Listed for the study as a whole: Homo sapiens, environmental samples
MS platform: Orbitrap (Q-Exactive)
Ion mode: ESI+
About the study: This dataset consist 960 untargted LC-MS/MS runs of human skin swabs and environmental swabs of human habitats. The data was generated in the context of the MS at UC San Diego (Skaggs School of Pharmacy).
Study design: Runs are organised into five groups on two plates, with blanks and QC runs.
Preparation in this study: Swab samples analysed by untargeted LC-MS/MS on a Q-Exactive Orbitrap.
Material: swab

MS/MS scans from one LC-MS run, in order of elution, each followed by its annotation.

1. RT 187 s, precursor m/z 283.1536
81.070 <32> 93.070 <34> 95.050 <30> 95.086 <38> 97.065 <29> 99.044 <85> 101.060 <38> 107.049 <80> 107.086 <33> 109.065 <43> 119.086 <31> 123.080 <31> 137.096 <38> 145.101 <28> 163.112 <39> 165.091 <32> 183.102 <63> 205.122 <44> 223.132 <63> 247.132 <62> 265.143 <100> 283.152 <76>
Not annotated.

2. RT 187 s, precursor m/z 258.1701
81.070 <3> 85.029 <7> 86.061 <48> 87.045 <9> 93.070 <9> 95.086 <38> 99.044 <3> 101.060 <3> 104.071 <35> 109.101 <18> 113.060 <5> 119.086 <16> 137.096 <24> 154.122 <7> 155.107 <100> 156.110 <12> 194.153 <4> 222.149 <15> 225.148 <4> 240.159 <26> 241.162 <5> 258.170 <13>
Likely formula C13H23NO4 ([M+H]+, ion C13H24NO4+). Estimated probability 0.89.
Assigned peaks: 85.029: C4H5O2+; 86.061: C4H8NO+; 87.045: C4H7O2+; 93.070: C7H9+; 95.086: C7H11+; 104.071: C4H10NO2+; 109.101: C8H13+; 113.060: C6H9O2+; 119.086: C9H11+; 137.096: C9H13O+; 154.122: C9H16NO+; 155.107: C9H15O2+; 222.149: C13H20NO2+ loss of 2 H2O; 240.159: C13H22NO3+ loss of H2O; 258.170: precursor

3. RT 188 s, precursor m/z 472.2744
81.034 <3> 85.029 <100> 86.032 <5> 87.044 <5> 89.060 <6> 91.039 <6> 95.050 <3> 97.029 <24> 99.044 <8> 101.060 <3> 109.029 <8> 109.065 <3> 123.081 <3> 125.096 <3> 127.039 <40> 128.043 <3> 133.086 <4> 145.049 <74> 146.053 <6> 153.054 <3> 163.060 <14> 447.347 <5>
Likely formula C20H38O11 ([M+NH4]+, ion C20H42NO11+). Estimated probability 0.97.
Structure candidates for C20H38O11 [M+NH4]+, most likely first: CCCCCCCCOC1OC(CO)C(OC2OC(CO)C(O)C(O)C2O)C(O)C1O: 0.18; not listed: 0.82
Assigned peaks: 85.029: C4H5O2+; 87.044: C4H7O2+; 89.060: C4H9O2+; 91.039: C3H7O3+; 97.029: C5H5O2+; 99.044: C5H7O2+; 109.029: C6H5O2+; 127.039: C6H7O3+; 145.049: C6H9O4+; 163.060: C6H11O5+

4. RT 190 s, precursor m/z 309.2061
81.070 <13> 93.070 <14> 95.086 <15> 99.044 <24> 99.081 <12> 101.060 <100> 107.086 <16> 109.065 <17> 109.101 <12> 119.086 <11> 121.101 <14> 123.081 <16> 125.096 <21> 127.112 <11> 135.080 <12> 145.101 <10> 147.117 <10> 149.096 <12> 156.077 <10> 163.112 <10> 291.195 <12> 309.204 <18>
Ion formula C18H29O4+; adduct and structure open. Estimated probability 1.00.
Assigned peaks: 81.070: C6H9+; 93.070: C7H9+; 95.086: C7H11+; 99.044: C5H7O2+; 99.081: C6H11O+; 101.060: C5H9O2+; 107.086: C8H11+; 109.065: C7H9O+; 109.101: C8H13+; 119.086: C9H11+; 121.101: C9H13+; 123.081: C8H11O+; 125.096: C8H13O+; 127.112: C8H15O+; 135.080: C9H11O+; 145.101: C11H13+; 147.117: C11H15+; 149.096: C10H13O+; 163.112: C11H15O+; 291.195: C18H27O3+ loss of H2O; 309.204: precursor

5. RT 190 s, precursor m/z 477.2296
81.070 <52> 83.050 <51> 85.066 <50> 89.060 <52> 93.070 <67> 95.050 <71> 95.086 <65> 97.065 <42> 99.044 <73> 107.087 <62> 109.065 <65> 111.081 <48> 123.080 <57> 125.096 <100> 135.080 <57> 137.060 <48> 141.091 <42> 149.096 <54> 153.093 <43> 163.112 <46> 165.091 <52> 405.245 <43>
Likely formula C20H38O11 ([M+Na]+, ion C20H38NaO11+). Likely class: Fatty Acyls. This ion alone may not settle the call. Estimated probability 0.91.
Assigned peaks: 81.070: C6H9+; 83.050: C5H7O+; 89.060: C4H9O2+; 93.070: C7H9+; 95.050: C6H7O+; 95.086: C7H11+; 97.065: C6H9O+; 99.044: C5H7O2+; 109.065: C7H9O+; 111.081: C7H11O+; 123.080: C8H11O+; 125.096: C8H13O+; 135.080: C9H11O+; 137.060: C8H9O2+; 141.091: C8H13O2+; 149.096: C10H13O+; 163.112: C11H15O+; 165.091: C10H13O2+; 405.245: C18H38NaO8+ loss of C2O3

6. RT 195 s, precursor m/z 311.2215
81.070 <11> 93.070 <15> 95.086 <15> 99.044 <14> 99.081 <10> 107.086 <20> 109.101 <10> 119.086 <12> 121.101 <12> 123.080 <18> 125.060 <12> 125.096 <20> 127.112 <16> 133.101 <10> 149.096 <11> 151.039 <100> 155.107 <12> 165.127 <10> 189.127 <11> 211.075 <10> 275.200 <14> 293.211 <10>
Ion formula C18H31O4+; adduct and structure open. Estimated probability 0.99.
Assigned peaks: 81.070: C6H9+; 93.070: C7H9+; 95.086: C7H11+; 99.044: C5H7O2+; 99.081: C6H11O+; 107.086: C8H11+; 109.101: C8H13+; 119.086: C9H11+; 121.101: C9H13+; 123.080: C8H11O+; 125.060: C7H9O2+; 125.096: C8H13O+; 127.112: C8H15O+; 133.101: C10H13+; 149.096: C10H13O+; 151.039: C8H7O3+; 155.107: C9H15O2+; 165.127: C11H17O+; 275.200: C18H27O2+ loss of 2 H2O; 293.211: C18H29O3+ loss of H2O

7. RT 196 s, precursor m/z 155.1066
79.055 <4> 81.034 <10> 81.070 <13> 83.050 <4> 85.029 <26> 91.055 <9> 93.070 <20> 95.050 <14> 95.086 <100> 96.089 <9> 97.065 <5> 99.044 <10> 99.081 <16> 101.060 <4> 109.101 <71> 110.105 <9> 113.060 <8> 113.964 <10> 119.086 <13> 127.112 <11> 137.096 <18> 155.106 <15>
Ion formula C9H15O2+; adduct and structure open. Estimated probability 1.00.
Assigned peaks: 81.034: C5H5O+ loss of C4H10O; 81.070: C6H9+ loss of C3H6O2; 85.029: C4H5O2+ loss of C5H10; 91.055: C7H7+ loss of C2H8O2; 93.070: C7H9+ loss of C2H6O2; 95.050: C6H7O+ loss of C3H8O; 95.086: C7H11+ loss of C2H4O2; 97.065: C6H9O+ loss of C3H6O; 99.044: C5H7O2+ loss of C4H8; 99.081: C6H11O+ loss of C3H4O; 109.101: C8H13+ loss of CH2O2; 113.060: C6H9O2+ loss of C3H6; 119.086: C9H11+ loss of 2 H2O; 127.112: C8H15O+ loss of CO; 137.096: C9H13O+ loss of H2O; 155.106: precursor

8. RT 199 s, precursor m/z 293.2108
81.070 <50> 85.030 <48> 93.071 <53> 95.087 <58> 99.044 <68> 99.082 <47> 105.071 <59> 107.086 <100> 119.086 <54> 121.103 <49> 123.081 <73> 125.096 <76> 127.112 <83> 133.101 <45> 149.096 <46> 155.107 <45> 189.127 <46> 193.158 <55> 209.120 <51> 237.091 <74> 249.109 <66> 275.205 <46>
Ion formula C18H29O3+; adduct and structure open. Estimated probability 1.00.
Assigned peaks: 81.070: C6H9+; 99.044: C5H7O2+; 107.086: C8H11+; 119.086: C9H11+; 123.081: C8H11O+; 125.096: C8H13O+; 127.112: C8H15O+; 133.101: C10H13+; 149.096: C10H13O+; 155.107: C9H15O2+; 189.127: C13H17O+; 193.158: C13H21O+
